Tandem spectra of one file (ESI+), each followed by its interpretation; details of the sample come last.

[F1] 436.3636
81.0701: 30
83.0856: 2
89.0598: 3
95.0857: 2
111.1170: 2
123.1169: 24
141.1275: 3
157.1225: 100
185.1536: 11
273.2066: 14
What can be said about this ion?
Tentative composition C23H50NO6+. This ion alone may not settle the call. Confidence 0.87. tR 655 s.
Peaks:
  185.1536 = C11H21O2+
  157.1225 = C9H17O2+
  123.1169 = C9H15+
  81.0701 = C6H9+

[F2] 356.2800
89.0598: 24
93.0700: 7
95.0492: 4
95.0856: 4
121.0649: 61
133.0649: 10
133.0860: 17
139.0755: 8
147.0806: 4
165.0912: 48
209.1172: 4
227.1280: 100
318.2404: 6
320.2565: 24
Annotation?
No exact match. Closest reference: MG 18:3 ([M+NH4]+ 370.2952), shifted by -14.0157 (-CH2). (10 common, 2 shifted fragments) So [M+NH4]+ of C20H34O4. The link is tentative. tR 632 s.
Peaks:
  227.1280 = C12H19O4+
  165.0912 = C10H13O2+
  147.0806 = C10H11O+
  139.0755 = C8H11O2+
  133.0649 = C9H9O+
  121.0649 = C8H9O+
  95.0492 = C6H7O+
  93.0700 = C7H9+

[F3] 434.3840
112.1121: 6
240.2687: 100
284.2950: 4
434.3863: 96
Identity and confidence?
C24H52NO5+; most likely C24H51NO5 as [M+H]+. No structure assigned. Confidence 0.97. tR 580 s.
Candidates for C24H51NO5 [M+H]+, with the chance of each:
  CCCCCCCCCCCCCCNCCOCCOCCOCCOCCO (in silico), p=0.17
  other, p=0.83
Peaks:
  434.3863 = precursor
  284.2950 = C18H38NO+
  240.2687 = C16H34N+
  112.1121 = C7H14N+

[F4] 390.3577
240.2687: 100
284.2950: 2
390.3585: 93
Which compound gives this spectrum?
C22H48NO4+; most likely C22H47NO4 as [M+H]+. No structure assigned. Class: Organonitrogen compounds. Confidence 0.99. tR 578 s.
Candidates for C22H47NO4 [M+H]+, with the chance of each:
  CCCCCCCCCCCCCCNCCOCCOCCOCCO (in silico), p=0.15
  other, p=0.85
Peaks:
  390.3585 = precursor
  240.2687 = C16H34N+

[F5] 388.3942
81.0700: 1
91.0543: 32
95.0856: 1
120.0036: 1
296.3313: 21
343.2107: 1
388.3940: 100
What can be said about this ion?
The ion is C27H50N+. Class: Benzene and substituted derivatives. Confidence 1.00. tR 643 s.
Peaks:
  388.3940 = precursor
  296.3313 = C20H42N+
  91.0543 = C7H7+

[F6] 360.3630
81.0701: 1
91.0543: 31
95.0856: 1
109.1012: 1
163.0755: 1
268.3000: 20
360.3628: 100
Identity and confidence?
The ion is C25H46N+. Class: Benzene and substituted derivatives. Confidence 1.00. tR 627 s.
Peaks:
  360.3628 = precursor
  268.3000 = C18H38N+
  91.0543 = C7H7+

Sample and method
Source given for the study: environmental samples
Mass spectrometer: Q Exactive
Study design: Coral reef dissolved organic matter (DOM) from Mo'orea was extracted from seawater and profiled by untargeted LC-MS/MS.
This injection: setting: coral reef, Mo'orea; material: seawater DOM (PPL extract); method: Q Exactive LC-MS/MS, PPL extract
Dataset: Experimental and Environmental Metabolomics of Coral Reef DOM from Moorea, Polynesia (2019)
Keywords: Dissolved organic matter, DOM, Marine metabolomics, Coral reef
